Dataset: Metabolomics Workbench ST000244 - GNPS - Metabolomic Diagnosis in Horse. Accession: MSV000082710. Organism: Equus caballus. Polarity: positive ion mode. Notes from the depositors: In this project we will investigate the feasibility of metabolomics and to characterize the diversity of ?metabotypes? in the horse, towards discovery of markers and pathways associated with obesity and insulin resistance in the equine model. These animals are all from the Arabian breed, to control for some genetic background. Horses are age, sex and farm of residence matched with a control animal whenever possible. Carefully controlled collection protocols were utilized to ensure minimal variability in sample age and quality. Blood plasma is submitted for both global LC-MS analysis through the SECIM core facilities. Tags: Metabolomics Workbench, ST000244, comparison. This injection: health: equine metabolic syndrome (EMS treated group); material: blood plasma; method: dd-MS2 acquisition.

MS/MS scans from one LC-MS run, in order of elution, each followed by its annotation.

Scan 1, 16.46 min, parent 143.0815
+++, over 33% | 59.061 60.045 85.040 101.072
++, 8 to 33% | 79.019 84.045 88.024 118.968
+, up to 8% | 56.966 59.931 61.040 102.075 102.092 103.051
Likely formula C6H10N2O2 ([M+H]+, ion C6H11N2O2+).
Peaks: 103.051: C3H7N2O2+ (loss of C3H4); 101.072: C4H9N2O+ (loss of C2H2O); 85.040: C3H5N2O+ (loss of C3H6O); 84.045: C4H6NO+ (loss of C2H5NO); 79.019: C5H3O+ (loss of CH8N2O); 60.045: C2H6NO+ (loss of C4H5NO); 59.061: C2H7N2+ (loss of C4H4O2)
Candidates for C6H10N2O2 [M+H]+, with the chance of each: CC(=O)N=C(C)NC(C)=O (in silico) (10%); none of these (90%)

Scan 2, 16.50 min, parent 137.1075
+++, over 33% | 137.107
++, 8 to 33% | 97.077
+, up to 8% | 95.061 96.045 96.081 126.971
Likely formula C8H12N2 ([M+H]+, ion C8H13N2+).
Peaks: 137.107: precursor; 97.077: C5H9N2+ (loss of C3H4); 96.081: C6H10N+ (loss of C2H3N); 95.061: C5H7N2+ (loss of C3H6)

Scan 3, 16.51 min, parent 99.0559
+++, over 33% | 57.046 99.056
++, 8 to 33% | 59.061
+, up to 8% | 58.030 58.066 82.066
Likely formula C4H6N2O ([M+H]+, ion C4H7N2O+).
Peaks: 99.056: precursor; 57.046: C2H5N2+ (loss of C2H2O)
Candidates for C4H6N2O [M+H]+, with the chance of each: 3,5-dimethyl-1,2,4-oxadiazole, Cc1noc(C)n1 (15%); none of these (85%)

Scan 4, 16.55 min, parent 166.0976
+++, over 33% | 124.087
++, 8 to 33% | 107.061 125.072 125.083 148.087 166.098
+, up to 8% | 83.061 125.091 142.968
Likely formula C8H11N3O ([M+H]+, ion C8H12N3O+).
Peaks: 166.098: precursor; 148.087: C8H10N3+ (loss of H2O); 125.072: C6H9N2O+ (loss of C2H3N); 124.087: C6H10N3+ (loss of C2H2O); 107.061: C6H7N2+ (loss of C2H5NO); 83.061: C4H7N2+ (loss of C4H5NO)
Candidates for C8H11N3O [M+H]+, with the chance of each: N-(2,5-dimethylpyrimidin-4-yl)acetamide, CC(=O)Nc1nc(C)ncc1C (in silico) (9%); CC(=O)Nc1cnc(C)nc1C (in silico) (4%); CC(=O)Nc1nc(C)cnc1C (in silico) (4%); none of these (83%)

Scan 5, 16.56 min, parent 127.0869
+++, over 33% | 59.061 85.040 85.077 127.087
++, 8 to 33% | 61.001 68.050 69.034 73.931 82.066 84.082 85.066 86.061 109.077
Composition C6H11N2O+; not identified further.
Peaks: 127.087: precursor; 109.077: C6H9N2+ (loss of H2O); 86.061: C4H8NO+ (loss of C2H3N); 85.077: C4H9N2+ (loss of C2H2O); 85.066: C5H9O+ (loss of CH2N2); 85.040: C3H5N2O+ (loss of C3H6); 84.082: C5H10N+ (loss of HNCO); 82.066: C5H8N+ (loss of CH3NO); 69.034: C4H5O+ (loss of C2H6N2); 68.050: C4H6N+ (loss of C2H5NO); 59.061: C2H7N2+ (loss of C4H4O)

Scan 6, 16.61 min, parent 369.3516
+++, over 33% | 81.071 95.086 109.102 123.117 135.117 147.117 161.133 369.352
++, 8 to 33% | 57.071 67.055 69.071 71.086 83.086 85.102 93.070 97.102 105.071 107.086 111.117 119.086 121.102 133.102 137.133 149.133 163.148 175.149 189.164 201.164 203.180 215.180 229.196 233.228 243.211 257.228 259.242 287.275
Composition C27H45+; not identified further. Class: Steroids and steroid derivatives.
Peaks: 369.352: precursor; 287.275: C21H35+ (loss of C6H10); 259.242: C19H31+; 257.228: C19H29+; 243.211: C18H27+; 233.228: C17H29+; 229.196: C17H25+; 215.180: C16H23+; 203.180: C15H23+; 201.164: C15H21+; 189.164: C14H21+; 175.149: C13H19+; 163.148: C12H19+; 161.133: C12H17+; 149.133: C11H17+; 147.117: C11H15+; 137.133: C10H17+; 135.117: C10H15+; 133.102: C10H13+; 123.117: C9H15+; 121.102: C9H13+; 119.086: C9H11+; 111.117: C8H15+; 109.102: C8H13+; 107.086: C8H11+; 105.071: C8H9+; 97.102: C7H13+; 95.086: C7H11+; 93.070: C7H9+; 85.102: C6H13+; 83.086: C6H11+; 81.071: C6H9+; 71.086: C5H11+; 69.071: C5H9+; 67.055: C5H7+; 57.071: C4H9+

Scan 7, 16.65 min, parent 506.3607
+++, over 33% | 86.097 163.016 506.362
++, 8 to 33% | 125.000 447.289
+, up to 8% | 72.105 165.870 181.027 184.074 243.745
Composition C26H53NO6P+; not identified further.
Peaks: 506.362: precursor; 447.289: C23H44O6P+ (loss of C3H9N); 184.074: C5H15NO4P+; 181.027: C5H10O5P+; 163.016: C5H8O4P+; 125.000: C2H6O4P+; 86.097: C5H12N+

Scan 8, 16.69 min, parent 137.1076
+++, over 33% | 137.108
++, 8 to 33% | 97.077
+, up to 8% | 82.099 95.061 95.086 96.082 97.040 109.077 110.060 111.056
Composition C8H13N2+; not identified further.
Peaks: 137.108: precursor; 109.077: C6H9N2+ (loss of C2H4); 97.077: C5H9N2+ (loss of C3H4); 96.082: C6H10N+ (loss of C2H3N); 95.086: C7H11+ (loss of CH2N2); 95.061: C5H7N2+ (loss of C3H6)
